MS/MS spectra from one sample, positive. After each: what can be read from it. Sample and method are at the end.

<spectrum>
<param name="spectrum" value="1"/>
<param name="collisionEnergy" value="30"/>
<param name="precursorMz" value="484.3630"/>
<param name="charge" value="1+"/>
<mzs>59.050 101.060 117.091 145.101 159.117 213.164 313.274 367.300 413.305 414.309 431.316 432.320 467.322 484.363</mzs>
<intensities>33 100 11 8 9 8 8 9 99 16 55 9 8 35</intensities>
<ann>"C3H7O+" "C5H9O2+" "C6H13O2+" "C11H13+" "C12H15+" "C16H21+" "C19H37O3+" "C26H39O+" "C27H41O3+ (H9NO3 lost)" "" "C27H43O4+ (2 H2O + NH3 lost)" "" "" "C27H50NO6+ (precursor)"</ann>
</spectrum>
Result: Ion C27H50NO6+, likely [M+NH4]+ of C27H46O6; structure open. Confidence 0.93. RT 12.6 min.
Ranked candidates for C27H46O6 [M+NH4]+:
- CC(CCC(O)C(C)C(=O)O)C1CCC2C3C(O)CC4CC(O)CCC4(C)C3CC(O)C12C: 0.13
- CC(CCCC(C)(O)C(=O)O)C1CCC2C3C(O)CC4CC(O)CCC4(C)C3CC(O)C12C: 0.11
- CC(CCC(O)C(C)C(=O)O)C1C(O)CC2C3C(O)CC4CC(O)CCC4(C)C3CCC21C: 0.03
- not listed: 0.73

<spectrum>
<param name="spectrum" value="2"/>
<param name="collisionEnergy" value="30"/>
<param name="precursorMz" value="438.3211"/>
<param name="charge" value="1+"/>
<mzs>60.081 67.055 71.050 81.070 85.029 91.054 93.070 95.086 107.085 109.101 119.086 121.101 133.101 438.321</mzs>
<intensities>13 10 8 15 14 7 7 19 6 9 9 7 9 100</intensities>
<ann>"C3H10N+" "C5H7+" "C4H7O+" "C6H9+" "C4H5O2+" "C7H7+" "C7H9+" "C7H11+" "C8H11+" "C8H13+" "C9H11+" "C9H13+" "" "C25H44NO5+ (precursor)"</ann>
</spectrum>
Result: Lipid: CAR 18:3;O (C25H43NO5, [M+H]+). RT 12.6 min.

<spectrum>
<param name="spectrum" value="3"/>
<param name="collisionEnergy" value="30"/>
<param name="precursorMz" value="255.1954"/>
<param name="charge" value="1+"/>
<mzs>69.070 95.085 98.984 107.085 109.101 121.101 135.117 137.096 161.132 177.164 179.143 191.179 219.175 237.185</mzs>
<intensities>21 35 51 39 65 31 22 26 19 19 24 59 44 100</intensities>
<ann>"C5H9+" "C7H11+" "" "C8H11+" "C8H13+" "C9H13+" "C10H15+" "C9H13O+" "C12H17+ (C3H10O3 lost)" "C13H21+ (C2H6O3 lost)" "C12H19O+ (C3H8O2 lost)" "C14H23+ (CH2O2 + H2O lost)" "C15H23O+ (2 H2O lost)" "C15H25O2+ (H2O lost)"</ann>
</spectrum>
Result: Ion formula C15H27O3+; adduct and structure open. Confidence 1.00. RT 12.6 min.

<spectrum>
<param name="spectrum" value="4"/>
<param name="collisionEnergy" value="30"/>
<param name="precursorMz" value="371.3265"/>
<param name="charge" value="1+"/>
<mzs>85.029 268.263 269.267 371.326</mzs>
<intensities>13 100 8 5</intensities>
<ann>"" "C17H34NO+" "" "C21H43N2O3+ (precursor)"</ann>
</spectrum>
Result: Tentative: Myristamidopropyl betaine (C21H43N2O3, [M]+), CCCCCCCCCCCCCC(=O)NCCC[N+](C)(C)CC(=O)O, or a close isomer. Chain, branch and double-bond positions are not determined. RT 12.6 min.

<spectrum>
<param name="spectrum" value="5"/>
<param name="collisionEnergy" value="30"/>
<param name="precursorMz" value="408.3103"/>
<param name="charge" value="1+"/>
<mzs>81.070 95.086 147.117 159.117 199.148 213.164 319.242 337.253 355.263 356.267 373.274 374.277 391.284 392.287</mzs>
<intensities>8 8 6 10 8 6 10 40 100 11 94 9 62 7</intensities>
<ann>"C6H9+" "C7H11+" "C11H15+" "C12H15+" "C15H19+" "C16H21+" "C24H31+ (H11NO4 lost)" "C24H33O+ (H9NO3 lost)" "C24H35O2+ (2 H2O + NH3 lost)" "" "C24H37O3+ (H2O + NH3 lost)" "" "C24H39O4+ (NH3 lost)" ""</ann>
</spectrum>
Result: Ion formula C24H42NO4+; adduct and structure open. Likely class: Steroids and steroid derivatives. Confidence 1.00. RT 12.6 min.

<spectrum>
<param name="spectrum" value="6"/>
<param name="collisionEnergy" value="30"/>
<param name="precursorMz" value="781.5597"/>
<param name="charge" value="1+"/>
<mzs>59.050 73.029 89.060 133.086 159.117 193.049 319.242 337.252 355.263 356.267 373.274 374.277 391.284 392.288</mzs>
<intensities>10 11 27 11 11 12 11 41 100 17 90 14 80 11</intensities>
<ann>"C3H7O+" "C3H5O2+" "" "" "C12H15+" "C10H9O4+" "C24H31+" "C24H33O+" "C24H35O2+" "" "C24H37O3+" "" "C24H39O4+" ""</ann>
</spectrum>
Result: Ion formula C48H77O8+; adduct and structure open. Likely class: Steroids and steroid derivatives. Confidence 0.98. RT 12.6 min.

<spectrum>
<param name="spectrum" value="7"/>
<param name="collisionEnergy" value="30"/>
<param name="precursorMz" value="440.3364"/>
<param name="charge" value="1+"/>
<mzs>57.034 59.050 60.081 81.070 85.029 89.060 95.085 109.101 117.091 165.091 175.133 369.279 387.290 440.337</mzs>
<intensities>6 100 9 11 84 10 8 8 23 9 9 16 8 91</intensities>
<ann>"C3H5O+" "C3H7O+" "C3H10N+" "C6H9+" "C4H5O2+" "" "C7H11+" "C8H13+" "C6H13O2+" "C10H13O2+" "C9H19O3+" "C25H37O2+ (H9NO3 lost)" "C25H39O3+ (2 H2O + NH3 lost)" "C25H46NO5+ (precursor)"</ann>
</spectrum>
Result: Level 3: CAR 18:2;O | C25H45NO5 | [M+H]+. Only the carbons, unsaturation and extra oxygens of the chain are known. RT 12.6 min.

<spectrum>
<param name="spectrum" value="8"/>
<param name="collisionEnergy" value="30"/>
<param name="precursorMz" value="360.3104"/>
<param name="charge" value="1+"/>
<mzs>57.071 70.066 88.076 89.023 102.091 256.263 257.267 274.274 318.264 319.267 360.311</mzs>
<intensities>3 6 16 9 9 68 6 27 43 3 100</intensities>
<ann>"C4H9+" "C4H8N+" "C4H10NO+" "C3H5O3+" "C5H12NO+" "C16H34NO+" "" "C16H36NO2+ (C4H6O2 lost)" "C17H36NO4+ (C3H6 lost)" "" "C20H42NO4+ (precursor)"</ann>
</spectrum>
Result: Best ion formula, uncertain: C20H42NO4+. Another ion of the same compound would help confirm this. Confidence 0.72. RT 12.6 min.

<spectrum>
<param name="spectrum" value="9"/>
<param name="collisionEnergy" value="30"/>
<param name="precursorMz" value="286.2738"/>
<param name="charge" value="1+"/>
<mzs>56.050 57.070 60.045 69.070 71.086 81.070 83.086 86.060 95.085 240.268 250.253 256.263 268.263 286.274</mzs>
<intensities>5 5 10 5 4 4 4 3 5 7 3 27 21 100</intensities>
<ann>"C3H6N+" "C4H9+" "C2H6NO+" "C5H9+" "C5H11+" "C6H9+" "C6H11+" "C4H8NO+" "C7H11+" "C16H34N+ (CH2O2 lost)" "C17H32N+ (2 H2O lost)" "C16H34NO+ (CH2O lost)" "C17H34NO+ (H2O lost)" "C17H36NO2+ (precursor)"</ann>
</spectrum>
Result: Ion formula C17H36NO2+; adduct and structure open. Likely class: Organooxygen compounds. Confidence 1.00. RT 12.6 min.

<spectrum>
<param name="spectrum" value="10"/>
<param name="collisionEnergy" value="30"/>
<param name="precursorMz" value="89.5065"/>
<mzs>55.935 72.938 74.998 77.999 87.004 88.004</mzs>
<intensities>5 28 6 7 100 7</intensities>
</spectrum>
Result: Unassigned. RT 12.7 min.

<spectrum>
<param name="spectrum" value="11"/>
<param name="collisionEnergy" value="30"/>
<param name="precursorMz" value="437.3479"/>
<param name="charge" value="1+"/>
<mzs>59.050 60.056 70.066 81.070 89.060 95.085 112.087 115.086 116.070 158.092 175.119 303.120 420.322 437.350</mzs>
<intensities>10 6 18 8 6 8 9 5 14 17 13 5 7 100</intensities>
<ann>"C3H7O+" "" "C4H8N+" "C6H9+" "" "C7H11+" "C5H10N3+" "C5H11N2O+" "C5H10NO2+" "C6H12N3O2+" "C6H15N4O2+" "" "C24H42N3O3+ (NH3 lost)" "C24H45N4O3+ (precursor)"</ann>
</spectrum>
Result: Ion C24H45N4O3+, likely [M+H]+ of C24H44N4O3; structure open. Confidence 0.94. RT 12.7 min.

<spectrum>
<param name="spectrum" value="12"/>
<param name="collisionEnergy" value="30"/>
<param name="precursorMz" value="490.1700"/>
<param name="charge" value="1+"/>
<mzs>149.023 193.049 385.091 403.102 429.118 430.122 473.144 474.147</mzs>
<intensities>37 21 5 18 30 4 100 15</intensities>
<ann>"C8H5O3+" "C10H9O4+" "C20H17O8+" "C20H19O9+ (C4H9NO lost)" "C22H21O9+ (C2H7NO lost)" "" "C24H25O10+ (NH3 lost)" ""</ann>
</spectrum>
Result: Ion C24H28NO10+, likely [M+NH4]+ of C24H24O10; structure open. Confidence 0.96. RT 12.7 min.
Ranked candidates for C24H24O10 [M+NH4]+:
- O=C1OCCOCCOC(=O)c2ccc(cc2)C(=O)OCCOCCOC(=O)c2ccc1cc2: 0.22
- O=C1OCCOCCOC(=O)c2cccc(c2)C(=O)OCCOCCOC(=O)c2cccc1c2: 0.13
- O=C1OCCOCCOC(=O)c2ccccc2C(=O)OCCOCCOC(=O)c2ccccc21: 0.05
- not listed: 0.60

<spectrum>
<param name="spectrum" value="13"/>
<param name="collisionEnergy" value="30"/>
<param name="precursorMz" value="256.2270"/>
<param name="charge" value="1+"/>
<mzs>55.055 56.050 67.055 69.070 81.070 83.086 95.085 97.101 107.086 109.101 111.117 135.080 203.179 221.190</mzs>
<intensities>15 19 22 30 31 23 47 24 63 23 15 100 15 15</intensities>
<ann>"C4H7+" "" "C5H7+" "C5H9+" "C6H9+" "C6H11+" "C7H11+" "C7H13+" "C8H11+" "C8H13+" "C8H15+" "C9H11O+" "C15H23+ (2 H2O + NH3 lost)" "C15H25O+ (H2O + NH3 lost)"</ann>
</spectrum>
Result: Ion C15H30NO2+, likely [M+NH4]+ of C15H26O2; structure open. Confidence 0.93. RT 12.7 min.

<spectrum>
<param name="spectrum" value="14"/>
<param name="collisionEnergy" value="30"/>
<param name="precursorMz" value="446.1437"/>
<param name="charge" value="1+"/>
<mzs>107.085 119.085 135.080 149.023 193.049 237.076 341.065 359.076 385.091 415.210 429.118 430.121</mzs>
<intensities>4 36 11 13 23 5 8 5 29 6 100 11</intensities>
<ann>"C8H11+" "C9H11+" "C9H11O+" "C8H5O3+" "C10H9O4+" "C12H13O5+" "C18H13O7+" "C18H15O8+ (C4H9NO lost)" "C20H17O8+ (C2H7NO lost)" "" "C22H21O9+ (NH3 lost)" ""</ann>
</spectrum>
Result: Ion formula C22H24NO9+; adduct and structure open. Another ion of the same compound would help confirm this. Confidence 0.93. RT 12.7 min.

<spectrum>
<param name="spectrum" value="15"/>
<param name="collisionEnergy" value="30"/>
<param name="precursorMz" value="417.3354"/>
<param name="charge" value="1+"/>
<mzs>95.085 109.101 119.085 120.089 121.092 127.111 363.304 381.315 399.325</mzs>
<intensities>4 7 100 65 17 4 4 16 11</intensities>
<ann>"C7H11+" "C8H13+" "C9H11+" "" "" "C8H15O+" "C27H39+ (3 H2O lost)" "C27H41O+ (2 H2O lost)" "C27H43O2+ (H2O lost)"</ann>
</spectrum>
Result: Ion formula C27H45O3+; adduct and structure open. Confidence 0.99. RT 12.8 min.

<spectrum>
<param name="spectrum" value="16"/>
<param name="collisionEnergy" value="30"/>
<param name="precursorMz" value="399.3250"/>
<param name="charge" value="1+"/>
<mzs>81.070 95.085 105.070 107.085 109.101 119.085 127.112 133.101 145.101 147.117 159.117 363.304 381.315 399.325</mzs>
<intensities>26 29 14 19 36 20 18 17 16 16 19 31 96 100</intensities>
<ann>"C6H9+" "C7H11+" "C8H9+" "C8H11+" "C8H13+" "C9H11+" "" "" "C11H13+" "C11H15+" "C12H15+" "C27H39+ (2 H2O lost)" "C27H41O+ (H2O lost)" "C27H43O2+ (precursor)"</ann>
</spectrum>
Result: Level 3: related to the [M+H]+ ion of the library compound, CC(C)CCCC(C)C1CCC2C3CC4OC45CC(O)CCC5(C)C3CCC12C, with -H4 (-4.0313 Da). Formula C27H42O2, [M+H]+. Likely change: four fewer hydrogens (two more double bonds or rings). The scaffold is a hypothesis. RT 12.8 min.

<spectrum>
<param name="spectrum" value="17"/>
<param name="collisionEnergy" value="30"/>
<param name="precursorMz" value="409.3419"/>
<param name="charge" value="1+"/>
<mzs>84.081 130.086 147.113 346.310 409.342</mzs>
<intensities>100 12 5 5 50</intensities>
<ann>"C5H10N+" "C6H12NO2+" "C6H15N2O2+" "C23H40NO+ (CH5NO2 lost)" "C24H45N2O3+ (precursor)"</ann>
</spectrum>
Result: Ion C24H45N2O3+, likely [M+H]+ of C24H44N2O3; structure open. Confidence 0.99. RT 12.8 min.

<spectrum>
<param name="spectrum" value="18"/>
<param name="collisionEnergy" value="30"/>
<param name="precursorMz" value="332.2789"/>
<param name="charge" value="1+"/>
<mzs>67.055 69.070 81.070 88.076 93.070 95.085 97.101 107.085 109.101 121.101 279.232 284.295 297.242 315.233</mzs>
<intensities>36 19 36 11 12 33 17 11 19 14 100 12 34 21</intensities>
<ann>"C5H7+" "C5H9+" "C6H9+" "" "C7H9+" "C7H11+" "C7H13+" "C8H11+" "C8H13+" "C9H13+" "C18H31O2+ (2 H2O + NH3 lost)" "" "C18H33O3+ (H2O + NH3 lost)" ""</ann>
</spectrum>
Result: Ion C18H38NO4+, likely [M+NH4]+ of C18H34O4; structure open. Confidence 0.92. RT 12.8 min.

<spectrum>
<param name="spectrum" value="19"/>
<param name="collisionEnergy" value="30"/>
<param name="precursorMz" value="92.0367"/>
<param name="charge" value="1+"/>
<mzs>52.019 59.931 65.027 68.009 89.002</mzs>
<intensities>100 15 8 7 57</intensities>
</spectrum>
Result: No annotation. RT 12.8 min.

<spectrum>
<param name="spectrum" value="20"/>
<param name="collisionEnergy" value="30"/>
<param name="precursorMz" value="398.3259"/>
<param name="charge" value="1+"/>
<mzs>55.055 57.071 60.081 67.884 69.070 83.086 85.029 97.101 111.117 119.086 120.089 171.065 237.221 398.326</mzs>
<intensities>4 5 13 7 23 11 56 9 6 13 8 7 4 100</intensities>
<ann>"C4H7+" "C4H9+" "C3H10N+" "" "C5H9+" "C6H11+" "C4H5O2+" "C7H13+" "C8H15+" "C9H11+" "" "C8H11O4+" "C16H29O+" "C23H44NO4+ (precursor)"</ann>
</spectrum>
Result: Lipid: CAR 16:1 (C23H43NO4, [M+H]+). The chain is known only by its carbons and double bonds. RT 12.8 min.

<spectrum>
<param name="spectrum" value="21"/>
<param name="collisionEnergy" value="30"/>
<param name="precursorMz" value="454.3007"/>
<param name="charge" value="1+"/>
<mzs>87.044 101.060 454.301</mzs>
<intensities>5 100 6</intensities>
<ann>"C4H7O2+" "C5H9O2+" "C21H44NO9+ (precursor)"</ann>
</spectrum>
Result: Ion C21H44NO9+; neutral C21H40O9, RDBE 2; structure open. RT 12.9 min.

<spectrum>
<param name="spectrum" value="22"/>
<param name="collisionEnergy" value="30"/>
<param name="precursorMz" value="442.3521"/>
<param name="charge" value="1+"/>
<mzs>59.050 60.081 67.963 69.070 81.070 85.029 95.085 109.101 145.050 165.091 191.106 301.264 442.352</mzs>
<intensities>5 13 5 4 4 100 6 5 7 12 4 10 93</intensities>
<ann>"C3H7O+" "C3H10N+" "" "C5H9+" "C6H9+" "C4H5O2+" "C7H11+" "C8H13+" "C6H9O4+" "C10H13O2+" "C12H15O2+" "" "C25H48NO5+ (precursor)"</ann>
</spectrum>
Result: acylcarnitine; CAR 18:1;O; C25H47NO5; [M+H]+. RT 12.9 min.

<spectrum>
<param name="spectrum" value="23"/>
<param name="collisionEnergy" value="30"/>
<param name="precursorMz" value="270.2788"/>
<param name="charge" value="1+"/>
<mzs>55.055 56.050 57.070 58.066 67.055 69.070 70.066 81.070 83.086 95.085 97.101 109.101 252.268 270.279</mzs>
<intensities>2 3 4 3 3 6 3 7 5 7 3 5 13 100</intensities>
<ann>"C4H7+" "C3H6N+" "C4H9+" "" "C5H7+" "C5H9+" "C4H8N+" "C6H9+" "C6H11+" "C7H11+" "C7H13+" "C8H13+" "C17H34N+ (H2O lost)" "C17H36NO+ (precursor)"</ann>
</spectrum>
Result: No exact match. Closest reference: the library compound, CCCCCCCCCCCCCC(=O)CN ([M+H]+ 242.2478), shifted by +28.0313 (+C2H4). So [M+H]+ of C17H35NO. Likely change: C2H4 more (chain two carbons longer, or two methyls). The scaffold is a hypothesis. RT 12.9 min.

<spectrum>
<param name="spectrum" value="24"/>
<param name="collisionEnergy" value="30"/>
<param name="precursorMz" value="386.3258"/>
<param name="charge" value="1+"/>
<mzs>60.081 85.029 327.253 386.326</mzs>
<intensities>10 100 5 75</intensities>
<ann>"C3H10N+" "C4H5O2+" "C19H35O4+ (C3H9N lost)" "C22H44NO4+ (precursor)"</ann>
</spectrum>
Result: [M+H]+ of CAR 15:0, C22H43NO4 (rule-based lipid annotation). RT 12.9 min.

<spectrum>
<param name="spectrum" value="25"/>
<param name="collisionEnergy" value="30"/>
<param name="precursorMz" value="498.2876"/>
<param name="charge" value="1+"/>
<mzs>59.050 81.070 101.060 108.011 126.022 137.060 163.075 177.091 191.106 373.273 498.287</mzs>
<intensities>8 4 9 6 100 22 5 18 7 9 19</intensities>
<ann>"C3H7O+" "C6H9+" "C5H9O2+" "C2H6NO2S+" "C2H8NO3S+" "C8H9O2+" "C10H11O2+" "C11H13O2+" "C12H15O2+" "C24H37O3+" "C26H44NO6S+ (precursor)"</ann>
</spectrum>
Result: Best ion formula, uncertain: C26H44NO6S+. Confidence 0.86. RT 12.9 min.

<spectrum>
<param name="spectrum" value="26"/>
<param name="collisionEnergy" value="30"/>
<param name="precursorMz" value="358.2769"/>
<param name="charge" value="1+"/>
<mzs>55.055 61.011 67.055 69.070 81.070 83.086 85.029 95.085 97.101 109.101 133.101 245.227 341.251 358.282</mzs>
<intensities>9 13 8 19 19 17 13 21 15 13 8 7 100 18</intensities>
<ann>"C4H7+" "C2H5S+" "C5H7+" "C5H9+" "C6H9+" "C6H11+" "C4H5O2+" "C7H11+" "C7H13+" "C8H13+" "" "C18H29+" "C20H37O2S+ (NH3 lost)" ""</ann>
</spectrum>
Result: Level 4: C20H39NO2S | [M+H]+. RT 12.9 min.

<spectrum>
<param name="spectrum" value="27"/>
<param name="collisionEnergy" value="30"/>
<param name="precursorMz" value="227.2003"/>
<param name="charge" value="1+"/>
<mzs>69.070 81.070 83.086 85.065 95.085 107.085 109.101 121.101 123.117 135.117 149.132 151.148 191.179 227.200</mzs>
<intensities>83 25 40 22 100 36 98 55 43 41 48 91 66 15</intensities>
<ann>"C5H9+" "C6H9+" "C6H11+" "C5H9O+" "C7H11+" "C8H11+" "C8H13+" "C9H13+" "C9H15+" "" "C11H17+ (C3H10O2 lost)" "C11H19+ (C3H8O2 lost)" "C14H23+ (2 H2O lost)" "C14H27O2+ (precursor)"</ann>
</spectrum>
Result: Ion formula C14H27O2+; adduct and structure open. May be an in-source fragment. Confidence 1.00. RT 12.9 min.

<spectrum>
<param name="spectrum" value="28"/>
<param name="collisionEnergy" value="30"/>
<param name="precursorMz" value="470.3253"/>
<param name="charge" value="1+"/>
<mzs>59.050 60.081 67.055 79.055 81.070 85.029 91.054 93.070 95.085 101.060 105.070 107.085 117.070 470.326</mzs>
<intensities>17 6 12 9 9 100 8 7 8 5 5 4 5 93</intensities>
<ann>"C3H7O+" "C3H10N+" "C5H7+" "C6H7+" "C6H9+" "C4H5O2+" "C7H7+" "C7H9+" "C7H11+" "C5H9O2+" "C8H9+" "C8H11+" "C9H9+" "C29H44NO4+ (precursor)"</ann>
</spectrum>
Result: Ion formula C29H44NO4+; adduct and structure open. Confidence 0.99. RT 12.9 min.

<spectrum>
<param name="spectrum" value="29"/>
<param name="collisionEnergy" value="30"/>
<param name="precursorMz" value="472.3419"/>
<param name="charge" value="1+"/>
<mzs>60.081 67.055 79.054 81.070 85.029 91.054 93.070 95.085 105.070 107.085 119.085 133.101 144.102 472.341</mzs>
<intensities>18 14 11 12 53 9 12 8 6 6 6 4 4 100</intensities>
<ann>"C3H10N+" "C5H7+" "C6H7+" "C6H9+" "C4H5O2+" "C7H7+" "C7H9+" "C7H11+" "C8H9+" "C8H11+" "C9H11+" "" "C7H14NO2+" "C29H46NO4+ (precursor)"</ann>
</spectrum>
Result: Ion formula C29H46NO4+; adduct and structure open. Likely class: Fatty Acyls. Confidence 1.00. RT 12.9 min.

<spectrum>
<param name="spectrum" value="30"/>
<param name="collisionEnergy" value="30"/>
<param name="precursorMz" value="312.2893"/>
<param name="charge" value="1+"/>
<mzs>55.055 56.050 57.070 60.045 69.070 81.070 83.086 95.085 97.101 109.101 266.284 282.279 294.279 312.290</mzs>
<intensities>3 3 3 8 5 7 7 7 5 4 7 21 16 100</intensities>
<ann>"C4H7+" "C3H6N+" "C4H9+" "C2H6NO+" "C5H9+" "C6H9+" "C6H11+" "C7H11+" "C7H13+" "C8H13+" "" "C18H36NO+ (CH2O lost)" "C19H36NO+ (H2O lost)" "C19H38NO2+ (precursor)"</ann>
</spectrum>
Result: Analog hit: SPB 18:1;O2 | [M+H-H2O]+ | delta +30.0106 | +CH2O. Ion formula C19H38NO2+. The link is tentative. RT 12.9 min.

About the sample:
Acquired on: Thermo Scientific Q Exactive Plus
